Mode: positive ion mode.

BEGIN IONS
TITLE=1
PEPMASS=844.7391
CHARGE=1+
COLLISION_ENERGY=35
93.0697 13 C7H9+
95.0854 33 C7H11+
107.0854 14 C8H11+
109.1010 19 C8H13+
121.1010 22 C9H13+
123.1166 10 C9H15+
135.1167 19 C10H15+
261.2212 13 C18H29O+
339.2899 15 C21H39O3+
545.4567 77 C35H61O4+
547.4724 100 C35H63O4+
549.4880 93 C35H65O4+
571.4720 77 C37H63O4+
573.4879 97 C37H65O4+
575.5035 32 C37H67O4+
599.5037 36 C39H67O4+
601.5192 75 C39H69O4+
827.7120 13 C53H95O6+ (loss of NH3)
END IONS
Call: Level 3: TG 50:4 | C53H94O6 | [M+NH4]+. Sum composition; the individual chains are not resolved. Elutes at 11.7 min.

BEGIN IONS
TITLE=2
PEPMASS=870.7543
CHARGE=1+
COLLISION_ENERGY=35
93.0696 11 C7H9+
95.0853 20 C7H11+
107.0851 6 C8H11+
109.1009 10 C8H13+
121.1009 13 C9H13+
123.1166 6 C9H15+
135.1165 8 C10H15+
149.1322 6 C11H17+
261.2212 15 C18H29O+
263.2370 6 C18H31O+
317.2475 6 C21H33O2+
571.4719 29 C37H63O4+
573.4879 100 C37H65O4+
575.5035 95 C37H67O4+
597.4880 65 C39H65O4+
599.5035 48 C39H67O4+
601.5192 8 C39H69O4+
853.7278 13 C55H97O6+ (loss of NH3)
END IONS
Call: [M+NH4]+ of TG 52:5, C55H96O6 (rule-based lipid annotation). Elutes at 11.7 min.

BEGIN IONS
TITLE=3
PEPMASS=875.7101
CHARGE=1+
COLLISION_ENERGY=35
95.0854 2 C7H11+
109.1011 1 C8H13+
121.1010 1 C9H13+
231.2584 1
250.7876 1
265.2528 2 C18H33O+
283.2632 1 C18H35O2+
292.1396 1
377.0125 1
443.9710 1
573.4855 1
575.5011 1
595.4678 1 C37H64NaO4+
597.4860 3
599.5029 1 C39H67O4+
619.4695 1 C39H64NaO4+
621.4855 1
875.7098 100 precursor
END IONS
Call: Best ion formula, uncertain: C55H96NaO6+. Elutes at 11.7 min.

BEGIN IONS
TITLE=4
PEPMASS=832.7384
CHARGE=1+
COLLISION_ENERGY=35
89.0595 12
93.0698 6 C7H9+
95.0853 13 C7H11+
97.1012 5 C7H13+
109.1009 10 C8H13+
121.1011 9 C9H13+
123.1166 6 C9H15+
133.0857 10
135.1168 7 C10H15+
533.4562 49 C34H61O4+
535.4719 29 C34H63O4+
545.4570 10 C35H61O4+
547.4724 74 C35H63O4+
561.4878 100 C36H65O4+
573.4879 15 C37H65O4+
575.5045 14 C37H67O4+
589.5202 25 C38H69O4+
815.6077 6
END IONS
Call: Level 3: TG 49:3 | C52H94O6 | [M+NH4]+. Sum composition; the individual chains are not resolved. Elutes at 11.7 min.

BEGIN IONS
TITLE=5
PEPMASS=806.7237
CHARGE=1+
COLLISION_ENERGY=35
95.0853 17 C7H11+
97.1009 8 C7H13+
109.1009 11 C8H13+
121.1009 13 C9H13+
135.1166 7 C10H15+
149.1321 6 C11H17+
507.4412 55 C32H59O4+
509.4568 11 C32H61O4+
519.4412 7 C33H59O4+
521.4568 43 C33H61O4+
533.4562 31 C34H61O4+
535.4722 100 C34H63O4+
547.4722 57 C35H63O4+
549.4874 21 C35H65O4+
561.4878 27 C36H65O4+
563.5032 38 C36H67O4+
575.5036 10 C37H67O4+
589.5184 12 C38H69O4+
END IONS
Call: triacylglycerol; TG 47:2; C50H92O6; [M+NH4]+. Only the total of carbons and double bonds is known. Elutes at 11.7 min.

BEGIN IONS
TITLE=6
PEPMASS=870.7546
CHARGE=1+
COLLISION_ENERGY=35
93.0695 10 C7H9+
95.0851 19 C7H11+
105.0694 7 C8H9+
107.0850 6 C8H11+
109.1008 10 C8H13+
121.1008 9 C9H13+
123.1164 6 C9H15+
135.1164 8 C10H15+
261.2208 13 C18H29O+
263.2362 5 C18H31O+
571.4715 28 C37H63O4+
573.4874 98 C37H65O4+
575.5031 100 C37H67O4+
597.4878 81 C39H65O4+
599.5031 31 C39H67O4+
601.5186 9 C39H69O4+
835.7176 6 C55H95O5+ (loss of H2O + NH3)
853.7269 13 C55H97O6+ (loss of NH3)
END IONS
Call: [M+NH4]+ of TG 52:5, C55H96O6 (rule-based lipid annotation). Elutes at 11.7 min.

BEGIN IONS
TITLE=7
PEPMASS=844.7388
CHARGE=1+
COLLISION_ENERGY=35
93.0697 13 C7H9+
95.0853 30 C7H11+
107.0852 12 C8H11+
109.1009 15 C8H13+
121.1010 18 C9H13+
135.1165 17 C10H15+
261.2211 15 C18H29O+
337.2730 11 C21H37O3+
339.2896 21 C21H39O3+
545.4561 100 C35H61O4+
547.4721 91 C35H63O4+
549.4878 77 C35H65O4+
571.4713 69 C37H63O4+
573.4877 79 C37H65O4+
575.5037 45 C37H67O4+
599.5032 24 C39H67O4+
601.5186 61 C39H69O4+
603.5348 81 C39H71O4+
END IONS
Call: triacylglycerol; TG 50:4; C53H94O6; [M+NH4]+. Elutes at 11.7 min.

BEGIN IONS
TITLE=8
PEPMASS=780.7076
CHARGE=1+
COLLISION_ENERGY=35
85.1011 7 C6H13+
95.0853 25 C7H11+
109.1009 11 C8H13+
121.1009 10 C9H13+
123.1165 9 C9H15+
135.1166 7 C10H15+
285.2429 9 C17H33O3+
481.4263 17 C30H57O4+
493.4253 8 C31H57O4+
495.4416 12 C31H59O4+
507.4409 63 C32H59O4+
509.4567 100 C32H61O4+
521.4568 90 C33H61O4+
523.4725 45 C33H63O4+
535.4724 97 C34H63O4+
537.4878 35 C34H65O4+
549.4878 17 C35H65O4+
563.5036 17 C36H67O4+
END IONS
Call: triacylglycerol; TG 45:1; C48H90O6; [M+NH4]+. Elutes at 11.8 min.

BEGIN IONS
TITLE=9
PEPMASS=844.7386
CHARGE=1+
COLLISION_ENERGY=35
89.0596 22
93.0697 21 C7H9+
95.0853 39 C7H11+
97.1011 15 C7H13+
109.1012 18 C8H13+
121.1011 26 C9H13+
245.2274 15
311.2577 27 C19H35O3+
337.2742 22 C21H37O3+
339.2893 21 C21H39O3+
545.4566 98 C35H61O4+
547.4722 100 C35H63O4+
549.4871 60 C35H65O4+
571.4734 39 C37H63O4+
573.4883 79 C37H65O4+
575.5036 56 C37H67O4+
601.5191 52 C39H69O4+
603.5349 79 C39H71O4+
END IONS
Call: [M+NH4]+ of TG 50:4, C53H94O6 (rule-based lipid annotation). Elutes at 11.8 min.

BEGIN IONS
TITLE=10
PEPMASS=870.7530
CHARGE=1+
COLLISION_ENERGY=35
93.0696 12 C7H9+
95.0853 28 C7H11+
105.0697 14 C8H9+
109.1010 14 C8H13+
121.1010 14 C9H13+
135.1166 13 C10H15+
243.2105 14 C18H27+
261.2212 13 C18H29O+
313.2742 11 C19H37O3+
549.4891 17
571.4725 27 C37H63O4+
573.4878 72 C37H65O4+
575.5043 100 C37H67O4+
577.5201 14 C37H69O4+
597.4883 77 C39H65O4+
599.5041 37 C39H67O4+
601.5208 15 C39H69O4+
853.7302 10 C55H97O6+ (loss of NH3)
END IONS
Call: [M+NH4]+ of TG 52:5, C55H96O6 (rule-based lipid annotation). Sum composition; the individual chains are not resolved. Elutes at 11.8 min.

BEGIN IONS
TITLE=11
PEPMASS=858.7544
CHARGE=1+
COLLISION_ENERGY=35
95.0853 12 C7H11+
97.1010 4
107.0852 4 C8H11+
109.1010 6 C8H13+
121.1009 5 C9H13+
123.1165 4 C9H15+
133.0859 4
135.1166 6 C10H15+
263.2368 7 C18H31O+
559.4714 16 C36H63O4+
561.4879 100 C36H65O4+
563.5034 6 C36H67O4+
573.4879 35 C37H65O4+
575.5027 6 C37H67O4+
587.5034 35 C38H67O4+
599.5038 32 C39H67O4+
601.5193 11 C39H69O4+
841.7274 9 C54H97O6+ (loss of NH3)
END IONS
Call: [M+NH4]+ of TG 51:4, C54H96O6 (rule-based lipid annotation). Elutes at 11.8 min.

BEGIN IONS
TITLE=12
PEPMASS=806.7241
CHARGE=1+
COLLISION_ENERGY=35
95.0852 18 C7H11+
109.1009 13 C8H13+
121.1009 14 C9H13+
123.1166 6 C9H15+
135.1165 11 C10H15+
264.2677 8 C18H34N+
299.2582 6 C18H35O3+
507.4410 20 C32H59O4+
509.4565 24 C32H61O4+
519.4417 8 C33H59O4+
521.4562 25 C33H61O4+
533.4562 31 C34H61O4+
535.4723 100 C34H63O4+
547.4722 51 C35H63O4+
549.4880 38 C35H65O4+
561.4879 25 C36H65O4+
563.5028 25 C36H67O4+
575.5031 9 C37H67O4+
END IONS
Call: [M+NH4]+ of TG 47:2, C50H92O6 (rule-based lipid annotation). Elutes at 11.8 min.

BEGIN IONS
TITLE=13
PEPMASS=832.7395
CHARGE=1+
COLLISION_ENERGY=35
89.0595 12
93.0697 10 C7H9+
95.0854 26 C7H11+
97.1010 10 C7H13+
109.1009 14 C8H13+
121.1009 15 C9H13+
123.1166 12 C9H15+
133.0858 11
135.1166 13 C10H15+
533.4569 43 C34H61O4+
535.4722 100 C34H63O4+
547.4722 53 C35H63O4+
559.4721 28 C36H63O4+
561.4876 95 C36H65O4+
573.4878 48 C37H65O4+
575.5041 29 C37H67O4+
587.5034 16 C38H67O4+
589.5177 19 C38H69O4+
END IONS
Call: [M+NH4]+ of TG 49:3, C52H94O6 (rule-based lipid annotation). Elutes at 11.8 min.

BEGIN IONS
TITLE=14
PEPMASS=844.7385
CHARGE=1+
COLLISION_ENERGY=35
89.0595 11
95.0853 17 C7H11+
109.1009 11 C8H13+
121.1011 14 C9H13+
133.0857 11
287.2364 15 C20H31O+
311.2585 16 C19H35O3+
523.4720 100 C33H63O4+
545.4570 26 C35H61O4+
547.4730 58 C35H63O4+
571.4734 31 C37H63O4+
573.4879 43 C37H65O4+
575.5027 26 C37H67O4+
577.5206 12 C37H69O4+
599.5038 21 C39H67O4+
603.5316 17 C39H71O4+
826.7424 14
844.7493 22
END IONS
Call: Likely formula C53H94O6 ([M+NH4]+, ion C53H98NO6+). Confidence 0.95. Elutes at 11.8 min.

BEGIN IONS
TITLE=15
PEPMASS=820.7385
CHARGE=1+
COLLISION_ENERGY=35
89.0594 8
95.0852 12 C7H11+
97.1010 4 C7H13+
109.1010 6 C8H13+
121.1011 7 C9H13+
133.0856 11
135.1165 6 C10H15+
177.1121 6
237.2211 6 C16H29O+
521.4569 34 C33H61O4+
523.4716 4 C33H63O4+
535.4726 15 C34H63O4+
547.4724 39 C35H63O4+
549.4877 100 C35H65O4+
561.4872 12 C36H65O4+
575.5027 16 C37H67O4+
577.5170 7 C37H69O4+
635.3878 4
END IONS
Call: triacylglycerol; TG 48:2; C51H94O6; [M+NH4]+. Only the total of carbons and double bonds is known. Elutes at 11.8 min.

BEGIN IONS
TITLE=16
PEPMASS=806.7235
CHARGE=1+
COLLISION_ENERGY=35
95.0853 14 C7H11+
109.1009 5 C8H13+
121.1009 12 C9H13+
123.1166 5 C9H15+
135.1165 10 C10H15+
237.2209 7 C16H29O+
299.2580 9 C18H35O3+
311.2577 8 C19H35O3+
313.2738 7 C19H37O3+
507.4409 12 C32H59O4+
509.4564 10 C32H61O4+
521.4562 18 C33H61O4+
533.4566 26 C34H61O4+
535.4720 100 C34H63O4+
547.4723 29 C35H63O4+
549.4879 39 C35H65O4+
561.4877 9 C36H65O4+
563.5029 18 C36H67O4+
END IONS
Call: Lipid: TG 47:2 (C50H92O6, [M+NH4]+). Only the total of carbons and double bonds is known. Elutes at 11.9 min.

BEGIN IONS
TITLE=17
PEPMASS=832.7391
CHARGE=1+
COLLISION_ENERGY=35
89.0595 13
95.0854 16 C7H11+
109.1009 11 C8H13+
121.1010 14 C9H13+
133.0858 10
135.1166 14 C10H15+
339.2899 16 C21H39O3+
533.4570 36 C34H61O4+
535.4725 38 C34H63O4+
537.4874 16 C34H65O4+
547.4722 37 C35H63O4+
559.4716 26 C36H63O4+
561.4881 100 C36H65O4+
563.5039 11 C36H67O4+
573.4872 29 C37H65O4+
575.5033 48 C37H67O4+
587.5029 9 C38H67O4+
589.5176 18 C38H69O4+
END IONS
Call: triacylglycerol; TG 49:3; C52H94O6; [M+NH4]+. Elutes at 11.9 min.

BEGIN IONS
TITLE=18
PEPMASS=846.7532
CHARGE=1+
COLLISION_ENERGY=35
95.0853 8 C7H11+
97.1009 3
109.1009 3
121.1009 6 C9H13+
135.1165 5 C10H15+
149.1322 3
237.2210 5 C16H29O+
547.4723 61 C35H63O4+
549.4873 3
575.5032 100 C37H67O4+
END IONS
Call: Lipid: TG 50:3 (C53H96O6, [M+NH4]+). Only the total of carbons and double bonds is known. Elutes at 11.9 min.

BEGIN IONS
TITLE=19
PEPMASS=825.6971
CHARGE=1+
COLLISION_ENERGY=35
93.0696 1 C7H9+
95.0853 2 C7H11+
107.0853 1 C8H11+
109.1011 1 C8H13+
121.1010 1 C9H13+
123.1168 1 C9H15+
149.1324 1 C11H17+
237.2218 1 C16H29O+
266.9936 1
459.3787 1 C28H52NaO3+
474.8145 1
543.4349 1
547.4694 1
549.4883 5 C35H65O4+
569.4533 1 C35H62NaO4+
571.4692 5
597.4789 1
825.6937 100 precursor
END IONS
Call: Likely formula C51H94O6 ([M+Na]+, ion C51H94NaO6+). Likely class: Glycerolipids. Confidence 0.92. Elutes at 11.9 min.

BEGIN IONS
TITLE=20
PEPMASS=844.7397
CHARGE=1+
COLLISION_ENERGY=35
89.0597 15
105.0699 15 C8H9+
133.0860 21
287.2373 19 C20H31O+
313.2744 19 C19H37O3+
523.4722 100 C33H63O4+
545.4554 23 C35H61O4+
547.4729 43 C35H63O4+
547.7770 15
571.4716 57 C37H63O4+
573.4900 27
575.5023 20 C37H67O4+
577.5197 60 C37H69O4+
599.5042 29 C39H67O4+
641.4891 16
759.4172 18
790.3226 16
826.7507 32
END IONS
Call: Likely formula C53H94O6 ([M+NH4]+, ion C53H98NO6+). Likely class: Glycerolipids. Confidence 0.94. Elutes at 11.9 min.

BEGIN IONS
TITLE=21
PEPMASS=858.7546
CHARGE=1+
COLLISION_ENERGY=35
95.0854 41 C7H11+
97.1011 15 C7H13+
109.1012 18 C8H13+
121.1009 16 C9H13+
133.0858 29
337.2742 22 C21H37O3+
339.2900 16 C21H39O3+
559.4723 77 C36H63O4+
561.4875 97 C36H65O4+
563.5036 100 C36H67O4+
573.4867 35 C37H65O4+
575.5065 16
585.4878 48 C38H65O4+
587.5044 25 C38H67O4+
599.5037 80 C39H67O4+
601.5195 36 C39H69O4+
813.7515 24
841.7309 18
END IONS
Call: triacylglycerol; TG 51:4; C54H96O6; [M+NH4]+. Elutes at 11.9 min.

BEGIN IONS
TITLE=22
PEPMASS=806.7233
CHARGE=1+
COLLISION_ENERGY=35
95.0854 12 C7H11+
121.1009 16 C9H13+
135.1167 9 C10H15+
299.2570 12 C18H35O3+
311.2583 8 C19H35O3+
313.2739 14 C19H37O3+
507.4425 10
509.4562 16 C32H61O4+
521.4564 14 C33H61O4+
533.4565 29 C34H61O4+
535.4719 100 C34H63O4+
547.4709 22 C35H63O4+
549.4876 49 C35H65O4+
550.5575 25
561.4893 17 C36H65O4+
577.5166 15 C37H69O4+
788.7872 11
806.7321 13
END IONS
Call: [M+NH4]+ of TG 47:2, C50H92O6 (rule-based lipid annotation). Elutes at 11.9 min.

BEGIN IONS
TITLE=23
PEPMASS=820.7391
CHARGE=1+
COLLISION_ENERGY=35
95.0855 8 C7H11+
97.1012 4
109.1012 5 C8H13+
121.1012 5 C9H13+
135.1169 4 C10H15+
237.2214 3
521.4566 40 C33H61O4+
547.4722 39 C35H63O4+
549.4876 100 C35H65O4+
575.5032 18 C37H67O4+
577.5182 5 C37H69O4+
603.5342 8 C39H71O4+
END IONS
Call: Lipid: TG 48:2 (C51H94O6, [M+NH4]+). Elutes at 11.9 min.

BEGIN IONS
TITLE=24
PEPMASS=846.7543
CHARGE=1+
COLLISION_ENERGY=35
95.0855 9 C7H11+
97.1011 5 C7H13+
109.1011 5 C8H13+
121.1011 8 C9H13+
123.1168 3
135.1168 8 C10H15+
149.1325 4
237.2213 6 C16H29O+
265.2527 3
547.4719 85 C35H63O4+
575.5030 100 C37H67O4+
603.5341 9 C39H71O4+
END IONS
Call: [M+NH4]+ of TG 50:3, C53H96O6 (rule-based lipid annotation). Elutes at 11.9 min.

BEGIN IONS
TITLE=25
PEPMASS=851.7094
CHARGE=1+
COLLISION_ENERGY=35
95.0853 1 C7H11+
107.0854 1 C8H11+
109.1011 1 C8H13+
121.1009 1 C9H13+
135.1167 1 C10H15+
149.1321 1 C11H17+
237.2213 1 C16H29O+
547.4716 2 C35H63O4+
569.4534 3
575.5030 3 C37H67O4+
597.4843 3 C37H66NaO4+
851.7087 100 precursor
END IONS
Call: Likely formula C53H96O6 ([M+Na]+, ion C53H96NaO6+). Confidence 0.93. Elutes at 11.9 min.

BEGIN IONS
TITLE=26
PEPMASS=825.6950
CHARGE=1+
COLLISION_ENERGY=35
95.0853 1 C7H11+
109.1008 1 C8H13+
521.4562 1 C33H61O4+
523.4705 1
543.4387 1
545.4540 1
547.4719 2 C35H63O4+
549.4877 2 C35H65O4+
569.4543 2 C35H62NaO4+
571.4688 1 C35H64NaO4+
575.5063 1
577.5157 1 C35H70NaO4+
597.4839 1 C37H66NaO4+
825.6941 100 precursor
END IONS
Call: Likely formula C51H94O6 ([M+Na]+, ion C51H94NaO6+). Confidence 0.98. Elutes at 12.0 min.

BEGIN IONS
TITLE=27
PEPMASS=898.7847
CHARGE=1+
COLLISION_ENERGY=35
93.0696 4
95.0853 10 C7H11+
109.1009 6 C8H13+
121.1009 4
123.1166 3
263.2369 5 C18H31O+
599.5035 60 C39H67O4+
601.5190 100 C39H69O4+
627.5349 3
881.7592 8 C57H101O6+ (loss of NH3)
END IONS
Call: Level 3: TG 54:5 | C57H100O6 | [M+NH4]+. Elutes at 12.0 min.

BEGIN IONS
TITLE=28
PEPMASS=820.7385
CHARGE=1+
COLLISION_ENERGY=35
95.0853 12 C7H11+
97.1009 4
109.1009 9 C8H13+
121.1009 7 C9H13+
123.1165 5 C9H15+
135.1165 6 C10H15+
149.1321 3
313.2739 4 C19H37O3+
519.4404 4
521.4565 62 C33H61O4+
523.4722 55 C33H63O4+
547.4722 100 C35H63O4+
549.4877 58 C35H65O4+
575.5031 65 C37H67O4+
577.5192 20 C37H69O4+
603.5344 10 C39H71O4+
END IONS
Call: [M+NH4]+ of TG 48:2, C51H94O6 (rule-based lipid annotation). Elutes at 12.0 min.

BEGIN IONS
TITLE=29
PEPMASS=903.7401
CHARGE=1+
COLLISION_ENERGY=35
93.0697 1 C7H9+
95.0852 1 C7H11+
109.1009 1 C8H13+
599.5037 2 C39H67O4+
601.5179 3
621.4843 2
623.5010 4
903.7404 100 precursor
END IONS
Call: Likely formula C57H100O6 ([M+Na]+, ion C57H100NaO6+). Confidence 0.94. Elutes at 12.0 min.

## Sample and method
Sample origin: Homo sapiens
Mass spectrometer: Obitrap ID-X Tribrid
Material: tibial bone
Time: 834 days post-mortem
Clinical group: deceased body donor
Method: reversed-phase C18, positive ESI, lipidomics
Decomposition stage: Skeletonised
Dataset: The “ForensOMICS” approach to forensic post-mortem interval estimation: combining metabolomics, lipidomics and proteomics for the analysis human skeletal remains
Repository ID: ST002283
